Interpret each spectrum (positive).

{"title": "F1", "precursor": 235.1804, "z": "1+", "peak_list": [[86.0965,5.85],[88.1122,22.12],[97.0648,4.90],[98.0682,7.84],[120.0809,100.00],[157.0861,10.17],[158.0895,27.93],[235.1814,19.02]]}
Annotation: Ion C14H23N2O+, likely [M+H]+ of C14H22N2O; structure open. Estimated probability 0.90. RT = 2.7 min.
Peak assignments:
m/z 235.1814 C14H23N2O+ precursor
m/z 120.0809 C8H10N+
m/z 97.0648 C6H9O+
m/z 88.1122 C5H14N+
m/z 86.0965 C5H12N+

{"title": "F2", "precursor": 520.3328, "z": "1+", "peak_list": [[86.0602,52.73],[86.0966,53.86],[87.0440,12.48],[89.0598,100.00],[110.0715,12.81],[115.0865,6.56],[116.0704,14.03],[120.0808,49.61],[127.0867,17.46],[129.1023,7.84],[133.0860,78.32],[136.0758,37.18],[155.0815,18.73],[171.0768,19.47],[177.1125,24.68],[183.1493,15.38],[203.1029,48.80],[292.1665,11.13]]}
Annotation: Composition C22H50NO12+; not identified further. Estimated probability 1.00. RT = 2.2 min.
Peak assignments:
m/z 177.1125 C8H17O4+
m/z 133.0860 C6H13O3+
m/z 89.0598 C4H9O2+
m/z 87.0440 C4H7O2+

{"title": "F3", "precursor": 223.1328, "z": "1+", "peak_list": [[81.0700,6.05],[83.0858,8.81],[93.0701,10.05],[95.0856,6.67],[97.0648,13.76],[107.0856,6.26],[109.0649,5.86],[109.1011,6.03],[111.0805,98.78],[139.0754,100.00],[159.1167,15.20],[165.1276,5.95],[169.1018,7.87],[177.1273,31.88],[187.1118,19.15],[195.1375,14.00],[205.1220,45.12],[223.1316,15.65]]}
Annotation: Composition C13H19O3+; not identified further. Estimated probability 0.99. RT = 2.8 min.
Peak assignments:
m/z 223.1316 C13H19O3+ precursor
m/z 205.1220 C13H17O2+ (H2O lost)
m/z 195.1375 C12H19O2+ (CO lost)
m/z 187.1118 C13H15O+ (2 H2O lost)
m/z 177.1273 C12H17O+ (CH2O2 lost)
m/z 169.1018 C13H13+ (3 H2O lost)
m/z 165.1276 C11H17O+ (C2H2O2 lost)
m/z 159.1167 C12H15+ (CH2O2 + H2O lost)
m/z 139.0754 C8H11O2+ (C5H8O lost)
m/z 111.0805 C7H11O+
m/z 109.1011 C8H13+
m/z 109.0649 C7H9O+
m/z 107.0856 C8H11+
m/z 97.0648 C6H9O+
m/z 95.0856 C7H11+
m/z 93.0701 C7H9+
m/z 83.0858 C6H11+
m/z 81.0700 C6H9+

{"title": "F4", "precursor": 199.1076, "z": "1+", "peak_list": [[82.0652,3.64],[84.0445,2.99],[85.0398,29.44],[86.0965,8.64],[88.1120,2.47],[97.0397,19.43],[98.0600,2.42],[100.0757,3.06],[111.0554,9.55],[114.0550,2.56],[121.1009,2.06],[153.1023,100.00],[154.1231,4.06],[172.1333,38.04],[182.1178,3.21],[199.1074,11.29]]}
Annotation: Ion C9H15N2O3+, likely [M+H]+ of C9H14N2O3; structure open. Estimated probability 0.95. RT = 2.2 min.
Chance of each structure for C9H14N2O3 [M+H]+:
2-[(2-isocyanoacetyl)amino]-4-methylpentanoic acid, [C-]#[N+]CC(=O)NC(CC(C)C)C(=O)O, p=25%
4-methyl-2-(2-oxo-1H-imidazol-3-yl)pentanoic acid, CC(C)CC(C(=O)O)n1cc[nH]c1=O, p=7%
not listed, p=68%
Peak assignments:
m/z 199.1074 C9H15N2O3+ precursor
m/z 153.1023 C8H13N2O+ (CH2O2 lost)
m/z 111.0554 C5H7N2O+ (C4H8O2 lost)
m/z 97.0397 C4H5N2O+
m/z 86.0965 C5H12N+
m/z 85.0398 C3H5N2O+

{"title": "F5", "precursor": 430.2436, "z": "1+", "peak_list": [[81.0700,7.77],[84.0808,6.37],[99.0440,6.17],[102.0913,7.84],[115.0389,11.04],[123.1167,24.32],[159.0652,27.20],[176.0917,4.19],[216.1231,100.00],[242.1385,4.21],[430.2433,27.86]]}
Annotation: Composition C21H36NO8+; not identified further. Estimated probability 0.99. RT = 2.4 min.
Peak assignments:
m/z 430.2433 C21H36NO8+ precursor
m/z 242.1385 C12H20NO4+
m/z 216.1231 C10H18NO4+
m/z 176.0917 C7H14NO4+
m/z 159.0652 C7H11O4+
m/z 123.1167 C9H15+
m/z 115.0389 C5H7O3+
m/z 102.0913 C5H12NO+
m/z 99.0440 C5H7O2+
m/z 84.0808 C5H10N+
m/z 81.0700 C6H9+

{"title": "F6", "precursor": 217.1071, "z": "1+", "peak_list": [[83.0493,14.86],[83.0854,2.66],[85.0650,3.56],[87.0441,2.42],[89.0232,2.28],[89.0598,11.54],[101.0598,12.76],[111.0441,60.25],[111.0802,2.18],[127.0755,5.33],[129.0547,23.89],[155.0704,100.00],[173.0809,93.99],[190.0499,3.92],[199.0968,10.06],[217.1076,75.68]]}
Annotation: Composition C10H17O5+; not identified further. Estimated probability 0.99. RT = 2.2 min.
Peak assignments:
m/z 217.1076 C10H17O5+ precursor
m/z 199.0968 C10H15O4+ (H2O lost)
m/z 173.0809 C8H13O4+ (C2H4O lost)
m/z 155.0704 C8H11O3+ (C2H6O2 lost)
m/z 129.0547 C6H9O3+ (C4H8O2 lost)
m/z 127.0755 C7H11O2+ (C3H6O3 lost)
m/z 111.0441 C6H7O2+
m/z 101.0598 C5H9O2+
m/z 89.0598 C4H9O2+
m/z 83.0493 C5H7O+

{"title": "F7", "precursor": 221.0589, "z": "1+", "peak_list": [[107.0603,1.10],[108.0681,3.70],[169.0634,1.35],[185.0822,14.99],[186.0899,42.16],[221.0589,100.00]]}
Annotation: Ion C10H10ClN4+, likely [M+H]+ of C10H9ClN4; structure open. Estimated probability 0.98. RT = 2.3 min.
Chance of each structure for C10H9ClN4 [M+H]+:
4-N-(6-chloropyridazin-3-yl)benzene-1,4-diamine, Nc1ccc(Nc2ccc(Cl)nn2)cc1, p=23%
4-N-(5-chloropyrimidin-2-yl)benzene-1,4-diamine, Nc1ccc(Nc2ncc(Cl)cn2)cc1, p=4%
Nc1ccc(Nc2nccc(Cl)n2)cc1 (in silico), p=3%
not listed, p=70%
Peak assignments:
m/z 221.0589 C10H10ClN4+ precursor
m/z 186.0899 C10H10N4+•
m/z 185.0822 C10H9N4+ (HCl lost)

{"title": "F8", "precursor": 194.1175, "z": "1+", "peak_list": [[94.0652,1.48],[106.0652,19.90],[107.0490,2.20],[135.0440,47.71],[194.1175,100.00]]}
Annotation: Composition C11H16NO2+; not identified further. Estimated probability 1.00. RT = 3.0 min.
Chance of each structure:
isoproterenol, CC(C)NCC(O)c1ccc(O)c(O)c1 as [M+H-H2O]+, p=14%
2-phenyl-2-(propan-2-ylamino)acetic acid, CC(C)NC(C(=O)O)c1ccccc1 as [M+H]+, p=6%
(4-carboxyphenyl)methyl-trimethylazanium, C[N+](C)(C)Cc1ccc(C(=O)O)cc1 as [M]+, p=5%
2-phenyl-2-(propylamino)acetic acid, CCCNC(C(=O)O)c1ccccc1 as [M+H]+, p=4%
not listed, p=71%
Peak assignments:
m/z 194.1175 C11H16NO2+ precursor
m/z 135.0440 C8H7O2+ (C3H9N lost)
m/z 107.0490 C7H7O+ (C4H9NO lost)
m/z 106.0652 C7H8N+ (C4H8O2 lost)

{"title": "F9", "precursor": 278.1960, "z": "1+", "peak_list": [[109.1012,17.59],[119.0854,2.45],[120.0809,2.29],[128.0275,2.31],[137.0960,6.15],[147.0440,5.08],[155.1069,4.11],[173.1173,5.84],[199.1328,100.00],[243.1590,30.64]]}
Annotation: Composition C13H28NO5+; not identified further. Estimated probability 1.00. RT = 3.0 min.
Peak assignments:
m/z 243.1590 C13H23O4+ (H2O + NH3 lost)
m/z 199.1328 C11H19O3+ (C2H9NO2 lost)
m/z 173.1173 C9H17O3+
m/z 137.0960 C9H13O+
m/z 109.1012 C8H13+

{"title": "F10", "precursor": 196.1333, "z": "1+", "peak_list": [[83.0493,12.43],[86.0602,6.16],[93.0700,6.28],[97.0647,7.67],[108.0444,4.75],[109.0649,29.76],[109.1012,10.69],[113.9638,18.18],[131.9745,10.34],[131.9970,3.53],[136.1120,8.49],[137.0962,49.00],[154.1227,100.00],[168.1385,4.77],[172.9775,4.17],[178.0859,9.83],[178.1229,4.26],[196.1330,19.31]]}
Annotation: Composition C11H18NO2+; not identified further. Estimated probability 1.00. RT = 2.6 min.
Peak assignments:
m/z 196.1330 C11H18NO2+ precursor
m/z 178.1229 C11H16NO+ (H2O lost)
m/z 168.1385 C10H18NO+ (CO lost)
m/z 154.1227 C9H16NO+ (C2H2O lost)
m/z 137.0962 C9H13O+ (C2H5NO lost)
m/z 136.1120 C9H14N+ (C2H4O2 lost)
m/z 109.1012 C8H13+ (C3H5NO2 lost)
m/z 109.0649 C7H9O+ (C4H9NO lost)
m/z 108.0444 C6H6NO+ (C5H12O lost)
m/z 97.0647 C6H9O+ (C5H9NO lost)
m/z 93.0700 C7H9+
m/z 86.0602 C4H8NO+
m/z 83.0493 C5H7O+

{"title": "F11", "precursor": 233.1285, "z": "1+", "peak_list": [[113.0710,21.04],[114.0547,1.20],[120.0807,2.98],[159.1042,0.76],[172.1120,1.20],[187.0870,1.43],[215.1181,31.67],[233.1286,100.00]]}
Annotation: Ion C13H17N2O2+, likely [M+H]+ of C13H16N2O2; structure open. Estimated probability 0.73. RT = 2.6 min.
Peak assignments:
m/z 233.1286 C13H17N2O2+ precursor
m/z 215.1181 C13H15N2O+ (H2O lost)
m/z 187.0870 C11H11N2O+ (C2H6O lost)
m/z 120.0807 C8H10N+
m/z 113.0710 C5H9N2O+

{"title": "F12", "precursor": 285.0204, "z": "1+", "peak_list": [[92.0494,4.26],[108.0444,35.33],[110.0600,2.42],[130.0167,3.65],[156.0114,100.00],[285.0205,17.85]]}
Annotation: [M+H]+ of Sulfachloropyridazine (C10H9ClN4O2S); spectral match. Nc1ccc(S(=O)(=O)Nc2ccc(Cl)nn2)cc1. RT = 2.4 min.
Peak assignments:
m/z 285.0205 C10H10ClN4O2S+ precursor
m/z 156.0114 C6H6NO2S+ (*S(=O)(=O)c1ccc(N)cc1)
m/z 130.0167 C4H5ClN3+ (*Nc1ccc(Cl)nn1)
m/z 110.0600 C6H8NO+
m/z 108.0444 C6H6NO+
m/z 92.0494 C6H6N+ (*c1ccc(N)cc1)

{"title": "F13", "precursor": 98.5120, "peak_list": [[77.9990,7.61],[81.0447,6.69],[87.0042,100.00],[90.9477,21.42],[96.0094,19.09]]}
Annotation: Not annotated. RT = 2.6 min

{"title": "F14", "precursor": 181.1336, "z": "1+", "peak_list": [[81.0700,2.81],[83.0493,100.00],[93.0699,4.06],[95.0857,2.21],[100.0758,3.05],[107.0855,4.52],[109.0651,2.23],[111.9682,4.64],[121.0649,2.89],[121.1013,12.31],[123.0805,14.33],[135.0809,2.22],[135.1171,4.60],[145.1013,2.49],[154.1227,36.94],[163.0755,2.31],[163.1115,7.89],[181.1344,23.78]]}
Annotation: Composition C10H17N2O+; not identified further. Estimated probability 1.00. RT = 2.4 min.
Chance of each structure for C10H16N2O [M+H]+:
CC(C)C(C#N)NC(=O)C1(C)CC1, p=13%
N-[(1S)-1-cyano-2-methylpropyl]-2-methylbut-2-enamide, CC=C(C)C(=O)NC(C#N)C(C)C, p=3%
not listed, p=84%
Peak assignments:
m/z 181.1344 C10H17N2O+ precursor
m/z 154.1227 C9H16NO+ (HCN lost)
m/z 123.0805 C8H11O+ (C2H6N2 lost)
m/z 121.1013 C9H13+ (CH4N2O lost)
m/z 107.0855 C8H11+ (C2H6N2O lost)
m/z 93.0699 C7H9+ (C3H8N2O lost)
m/z 83.0493 C5H7O+ (C5H10N2 lost)

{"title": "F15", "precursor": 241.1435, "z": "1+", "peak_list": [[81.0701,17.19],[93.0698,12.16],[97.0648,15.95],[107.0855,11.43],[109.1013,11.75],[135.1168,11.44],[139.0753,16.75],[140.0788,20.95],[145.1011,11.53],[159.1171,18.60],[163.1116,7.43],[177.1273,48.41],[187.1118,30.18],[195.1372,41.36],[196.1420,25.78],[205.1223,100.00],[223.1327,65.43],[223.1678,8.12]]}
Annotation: Composition C13H21O4+; not identified further. Estimated probability 1.00. RT = 2.8 min.
Peak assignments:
m/z 223.1327 C13H19O3+ (H2O lost)
m/z 205.1223 C13H17O2+ (2 H2O lost)
m/z 195.1372 C12H19O2+ (CH2O2 lost)
m/z 187.1118 C13H15O+ (3 H2O lost)
m/z 177.1273 C12H17O+ (CH2O2 + H2O lost)
m/z 163.1116 C11H15O+ (C2H6O3 lost)
m/z 159.1171 C12H15+ (CH6O4 lost)
m/z 145.1011 C11H13+ (C2H8O4 lost)
m/z 139.0753 C8H11O2+
m/z 135.1168 C10H15+
m/z 109.1013 C8H13+
m/z 107.0855 C8H11+
m/z 97.0648 C6H9O+
m/z 93.0698 C7H9+
m/z 81.0701 C6H9+

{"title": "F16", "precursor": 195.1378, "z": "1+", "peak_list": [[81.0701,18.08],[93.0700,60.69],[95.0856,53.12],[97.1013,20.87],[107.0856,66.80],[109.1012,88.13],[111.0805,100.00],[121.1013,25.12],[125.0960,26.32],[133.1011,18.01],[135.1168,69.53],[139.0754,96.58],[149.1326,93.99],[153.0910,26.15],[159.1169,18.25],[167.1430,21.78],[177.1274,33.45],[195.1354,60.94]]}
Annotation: Unassigned. RT = 2.8 min

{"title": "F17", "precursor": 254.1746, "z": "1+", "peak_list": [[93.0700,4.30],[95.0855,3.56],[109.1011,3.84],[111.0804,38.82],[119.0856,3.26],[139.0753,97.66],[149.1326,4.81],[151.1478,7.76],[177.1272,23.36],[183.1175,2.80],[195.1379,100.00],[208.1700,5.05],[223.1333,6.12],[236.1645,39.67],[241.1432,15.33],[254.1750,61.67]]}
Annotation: Ion C14H24NO3+, likely [M+H]+ of C14H23NO3; structure open. Estimated probability 0.97. RT = 2.9 min.
Peak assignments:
m/z 254.1750 C14H24NO3+ precursor
m/z 236.1645 C14H22NO2+ (H2O lost)
m/z 223.1333 C13H19O3+ (CH5N lost)
m/z 208.1700 C13H22NO+ (CH2O2 lost)
m/z 195.1379 C12H19O2+ (C2H5NO lost)
m/z 177.1272 C12H17O+ (C2H7NO2 lost)
m/z 151.1478 C11H19+
m/z 149.1326 C11H17+
m/z 139.0753 C8H11O2+
m/z 111.0804 C7H11O+
m/z 93.0700 C7H9+

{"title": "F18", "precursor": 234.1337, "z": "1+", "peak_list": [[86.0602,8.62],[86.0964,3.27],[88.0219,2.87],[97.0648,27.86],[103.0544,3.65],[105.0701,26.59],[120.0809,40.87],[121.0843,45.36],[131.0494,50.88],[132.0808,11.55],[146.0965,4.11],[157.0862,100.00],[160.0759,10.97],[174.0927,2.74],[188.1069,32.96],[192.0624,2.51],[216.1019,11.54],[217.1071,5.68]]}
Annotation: Composition C10H20NO5+; not identified further. Estimated probability 1.00. RT = 2.7 min.
Peak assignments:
m/z 157.0862 C8H13O3+ (C2H7NO2 lost)
m/z 131.0494 C9H7O+
m/z 105.0701 C8H9+
m/z 97.0648 C6H9O+

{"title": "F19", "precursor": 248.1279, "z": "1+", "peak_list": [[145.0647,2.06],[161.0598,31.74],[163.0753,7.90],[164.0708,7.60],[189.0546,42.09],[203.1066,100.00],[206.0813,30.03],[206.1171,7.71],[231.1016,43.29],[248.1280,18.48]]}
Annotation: Composition C14H18NO3+; not identified further. Estimated probability 1.00. RT = 2.8 min.
Peak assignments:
m/z 248.1280 C14H18NO3+ precursor
m/z 231.1016 C14H15O3+ (NH3 lost)
m/z 206.1171 C12H16NO2+ (C2H2O lost)
m/z 206.0813 C11H12NO3+ (C3H6 lost)
m/z 203.1066 C13H15O2+ (CH3NO lost)
m/z 189.0546 C11H9O3+ (C3H9N lost)
m/z 164.0708 C9H10NO2+ (C5H8O lost)
m/z 163.0753 C10H11O2+ (C4H7NO lost)
m/z 161.0598 C10H9O2+ (C4H9NO lost)

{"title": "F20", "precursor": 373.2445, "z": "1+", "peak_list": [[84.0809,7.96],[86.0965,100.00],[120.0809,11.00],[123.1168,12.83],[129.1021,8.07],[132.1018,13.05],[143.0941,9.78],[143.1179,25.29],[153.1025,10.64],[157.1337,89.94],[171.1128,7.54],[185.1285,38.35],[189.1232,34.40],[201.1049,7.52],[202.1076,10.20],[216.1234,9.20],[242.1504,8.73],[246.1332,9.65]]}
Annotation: Ion C17H33N4O5+, likely [M+H]+ of C17H32N4O5; structure open. Estimated probability 0.98. RT = 2.2 min.
Peak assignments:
m/z 246.1332 C11H20NO5+
m/z 242.1504 C11H20N3O3+
m/z 216.1234 C10H18NO4+
m/z 202.1076 C9H16NO4+
m/z 189.1232 C8H17N2O3+
m/z 185.1285 C9H17N2O2+
m/z 171.1128 C8H15N2O2+
m/z 157.1337 C8H17N2O+
m/z 153.1025 C8H13N2O+
m/z 143.1179 C7H15N2O+
m/z 132.1018 C6H14NO2+
m/z 129.1021 C6H13N2O+
m/z 123.1168 C9H15+
m/z 120.0809 C8H10N+
m/z 86.0965 C5H12N+
m/z 84.0809 C5H10N+

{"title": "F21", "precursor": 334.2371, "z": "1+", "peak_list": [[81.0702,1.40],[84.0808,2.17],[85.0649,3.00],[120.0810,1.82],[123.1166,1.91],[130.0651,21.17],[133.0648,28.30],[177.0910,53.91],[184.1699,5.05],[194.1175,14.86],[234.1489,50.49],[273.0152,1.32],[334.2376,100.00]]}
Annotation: Ion C20H32NO3+, likely [M+H]+ of C20H31NO3; structure open. Likely class: Benzene and substituted derivatives. Estimated probability 0.88. RT = 2.9 min.
Peak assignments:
m/z 334.2376 C20H32NO3+ precursor
m/z 234.1489 C14H20NO2+
m/z 194.1175 C11H16NO2+
m/z 184.1699 C11H22NO+
m/z 177.0910 C11H13O2+
m/z 133.0648 C9H9O+
m/z 130.0651 C9H8N+
m/z 85.0649 C5H9O+
m/z 84.0808 C5H10N+

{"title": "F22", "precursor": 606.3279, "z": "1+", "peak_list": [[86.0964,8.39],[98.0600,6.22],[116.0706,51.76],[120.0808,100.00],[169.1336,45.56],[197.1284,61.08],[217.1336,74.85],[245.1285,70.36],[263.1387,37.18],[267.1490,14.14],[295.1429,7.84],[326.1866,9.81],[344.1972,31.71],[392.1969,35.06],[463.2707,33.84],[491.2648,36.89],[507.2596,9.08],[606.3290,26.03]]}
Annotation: Ion C33H44N5O6+, likely [M+H]+ of C33H43N5O6; structure open. Estimated probability 1.00. RT = 2.9 min.
Chance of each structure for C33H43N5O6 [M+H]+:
CC(C)C(N)C(=O)N1CCCC1C(=O)NC(Cc1ccccc1)C(=O)NC(Cc1ccccc1)C(=O)N1CCCC1C(=O)O (in silico), p=22%
not listed, p=78%
Peak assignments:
m/z 606.3290 C33H44N5O6+ precursor
m/z 507.2596 C28H35N4O5+ (C5H9NO lost)
m/z 491.2648 C28H35N4O4+
m/z 463.2707 C27H35N4O3+
m/z 392.1969 C23H26N3O3+
m/z 344.1972 C19H26N3O3+
m/z 326.1866 C19H24N3O2+
m/z 267.1490 C17H19N2O+
m/z 263.1387 C14H19N2O3+
m/z 245.1285 C14H17N2O2+
m/z 217.1336 C13H17N2O+
m/z 197.1284 C10H17N2O2+
m/z 169.1336 C9H17N2O+
m/z 120.0808 C8H10N+
m/z 116.0706 C5H10NO2+
m/z 98.0600 C5H8NO+
m/z 86.0964 C5H12N+

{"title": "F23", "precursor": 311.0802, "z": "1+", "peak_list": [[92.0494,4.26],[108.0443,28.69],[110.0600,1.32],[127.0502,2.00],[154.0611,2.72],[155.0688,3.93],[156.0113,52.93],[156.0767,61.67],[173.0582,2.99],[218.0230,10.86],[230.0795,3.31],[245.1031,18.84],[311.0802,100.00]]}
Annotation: [M+H]+ of Sulfadimethoxine (C12H14N4O4S); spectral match. O(C)c1nc(NS(=O)(=O)c2ccc(N)cc2)cc(OC)n1. RT = 2.9 min.
Peak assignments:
m/z 311.0802 C12H15N4O4S+ precursor
m/z 245.1031 C12H13N4O2+ (H2O2S lost)
m/z 218.0230 C6H8N3O4S+ (*S(=O)(=O)Nc1cc(OC)nc(OC)n1)
m/z 156.0767 C6H10N3O2+ (*Nc1cc(OC)nc(OC)n1)
m/z 156.0113 C6H6NO2S+ (*S(=O)(=O)c1ccc(N)cc1)
m/z 154.0611 C6H8N3O2+ (*Nc1cc(OC)nc(OC)n1)
m/z 127.0502 C5H7N2O2+
m/z 110.0600 C6H8NO+
m/z 108.0443 C6H6NO+
m/z 92.0494 C6H6N+ (*c1ccc(N)cc1)

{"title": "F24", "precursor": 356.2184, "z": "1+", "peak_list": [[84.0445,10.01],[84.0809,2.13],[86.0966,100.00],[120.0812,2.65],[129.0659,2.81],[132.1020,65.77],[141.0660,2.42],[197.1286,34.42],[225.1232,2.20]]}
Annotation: Composition C17H30N3O5+; not identified further. Estimated probability 1.00. RT = 2.6 min.
Peak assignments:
m/z 197.1286 C10H17N2O2+
m/z 132.1020 C6H14NO2+
m/z 86.0966 C5H12N+
m/z 84.0445 C4H6NO+

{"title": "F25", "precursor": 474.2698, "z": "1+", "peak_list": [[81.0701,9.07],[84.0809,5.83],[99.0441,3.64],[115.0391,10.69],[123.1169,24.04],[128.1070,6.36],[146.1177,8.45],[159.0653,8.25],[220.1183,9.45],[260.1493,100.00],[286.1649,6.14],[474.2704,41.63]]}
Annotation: Ion C23H40NO9+, likely [M+H]+ of C23H39NO9; structure open. Likely class: Carboxylic acids and derivatives. Estimated probability 0.94. RT = 2.6 min.
Chance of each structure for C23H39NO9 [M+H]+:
COC(=O)CCC(=O)OCCOCCN1C(C)(C)CC(OC(=O)CCC(=O)OC)CC1(C)C (in silico), p=22%
not listed, p=78%
Peak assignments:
m/z 474.2704 C23H40NO9+ precursor
m/z 286.1649 C14H24NO5+
m/z 260.1493 C12H22NO5+
m/z 220.1183 C9H18NO5+
m/z 159.0653 C7H11O4+
m/z 146.1177 C7H16NO2+
m/z 128.1070 C7H14NO+
m/z 123.1169 C9H15+
m/z 115.0391 C5H7O3+
m/z 84.0809 C5H10N+
m/z 81.0701 C6H9+

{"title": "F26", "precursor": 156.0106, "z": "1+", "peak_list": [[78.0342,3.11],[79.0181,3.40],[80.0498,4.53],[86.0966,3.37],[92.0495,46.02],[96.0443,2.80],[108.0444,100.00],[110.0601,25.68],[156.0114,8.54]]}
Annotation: [M+H-H2O]+ of C6H7NO3S: Sulfanilic acid, Nc1ccc(S(=O)(=O)O)cc1. Estimated probability 0.96. RT = 2.3 min.
Chance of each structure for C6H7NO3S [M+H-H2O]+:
Sulfanilic acid, Nc1ccc(S(=O)(=O)O)cc1, p=96%
not listed, p=4%
Peak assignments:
m/z 156.0114 C6H6NO2S+ precursor
m/z 108.0444 C6H6NO+ (OS lost)
m/z 92.0495 C6H6N+ (*c1ccc(N)cc1)
m/z 80.0498 C5H6N+ (CO2S lost)

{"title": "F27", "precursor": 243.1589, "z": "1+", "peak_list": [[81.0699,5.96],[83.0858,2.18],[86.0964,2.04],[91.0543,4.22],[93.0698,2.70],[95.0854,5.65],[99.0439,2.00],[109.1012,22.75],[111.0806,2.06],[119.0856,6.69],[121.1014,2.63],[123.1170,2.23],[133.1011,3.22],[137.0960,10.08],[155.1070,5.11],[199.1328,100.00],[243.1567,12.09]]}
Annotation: Composition C13H23O4+; not identified further. Estimated probability 0.98. RT = 3.0 min.
Chance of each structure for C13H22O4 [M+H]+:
ethenyl 8-(1,3-dioxolan-2-yl)octanoate, C=COC(=O)CCCCCCCC1OCCO1, p=26%
C=COCCOC(=O)CCCCCCCC=O (in silico), p=7%
O=C1CCCCCCC=COCCOCCO1 (in silico), p=4%
not listed, p=63%
Peak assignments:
m/z 243.1567 C13H23O4+ precursor
m/z 199.1328 C11H19O3+ (C2H4O lost)
m/z 155.1070 C9H15O2+ (C4H8O2 lost)
m/z 137.0960 C9H13O+
m/z 119.0856 C9H11+
m/z 109.1012 C8H13+
m/z 95.0854 C7H11+
m/z 91.0543 C7H7+
m/z 81.0699 C6H9+

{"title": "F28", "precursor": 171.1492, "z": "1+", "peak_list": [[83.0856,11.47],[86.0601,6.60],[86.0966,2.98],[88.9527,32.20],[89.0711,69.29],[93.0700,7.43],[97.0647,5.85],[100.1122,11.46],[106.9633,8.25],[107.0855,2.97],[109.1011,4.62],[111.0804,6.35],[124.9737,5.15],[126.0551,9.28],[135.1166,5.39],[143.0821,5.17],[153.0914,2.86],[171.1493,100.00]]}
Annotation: Ion C9H19N2O+, likely [M+H]+ of C9H18N2O; structure open. Estimated probability 0.92. RT = 2.7 min.
Chance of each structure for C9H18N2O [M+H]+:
2-amino-N-cyclohexylpropanamide, CC(N)C(=O)NC1CCCCC1, p=13%
1-Cyclohexyl-3-ethylurea, CCNC(=O)NC1CCCCC1, p=6%
not listed, p=81%
Peak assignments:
m/z 171.1493 C9H19N2O+ precursor
m/z 111.0804 C7H11O+ (C2H8N2 lost)
m/z 109.1011 C8H13+ (CH6N2O lost)
m/z 107.0855 C8H11+ (CH8N2O lost)
m/z 100.1122 C6H14N+ (C3H5NO lost)
m/z 97.0647 C6H9O+ (C3H10N2 lost)
m/z 93.0700 C7H9+ (C2H10N2O lost)
m/z 89.0711 C3H9N2O+ (C6H10 lost)
m/z 86.0966 C5H12N+ (C4H7NO lost)
m/z 86.0601 C4H8NO+ (C5H11N lost)
m/z 83.0856 C6H11+ (C3H8N2O lost)

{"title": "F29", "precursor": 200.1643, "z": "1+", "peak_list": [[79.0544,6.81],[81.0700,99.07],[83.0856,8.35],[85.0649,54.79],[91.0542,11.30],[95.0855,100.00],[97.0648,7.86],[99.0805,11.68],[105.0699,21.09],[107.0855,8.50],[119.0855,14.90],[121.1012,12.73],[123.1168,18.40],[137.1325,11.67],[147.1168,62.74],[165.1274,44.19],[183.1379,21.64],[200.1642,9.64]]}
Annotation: Composition C11H22NO2+; not identified further. Estimated probability 0.96. RT = 3.0 min.
Peak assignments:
m/z 200.1642 C11H22NO2+ precursor
m/z 183.1379 C11H19O2+ (NH3 lost)
m/z 165.1274 C11H17O+ (H2O + NH3 lost)
m/z 147.1168 C11H15+ (2 H2O + NH3 lost)
m/z 137.1325 C10H17+ (CH5NO2 lost)
m/z 123.1168 C9H15+ (C2H7NO2 lost)
m/z 121.1012 C9H13+ (C2H9NO2 lost)
m/z 119.0855 C9H11+ (C2H11NO2 lost)
m/z 107.0855 C8H11+ (C3H11NO2 lost)
m/z 105.0699 C8H9+ (C3H13NO2 lost)
m/z 99.0805 C6H11O+
m/z 97.0648 C6H9O+
m/z 95.0855 C7H11+
m/z 91.0542 C7H7+
m/z 85.0649 C5H9O+
m/z 83.0856 C6H11+
m/z 81.0700 C6H9+
m/z 79.0544 C6H7+

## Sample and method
Source: Homo sapiens
Instrument: Q Exactive
Material: tooth powder
Extract: methanol-water (1:1)
Method: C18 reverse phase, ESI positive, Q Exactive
Clinical group: no disease reported
Title: phase2 1000 teeth
Tags: Teeth, Stains
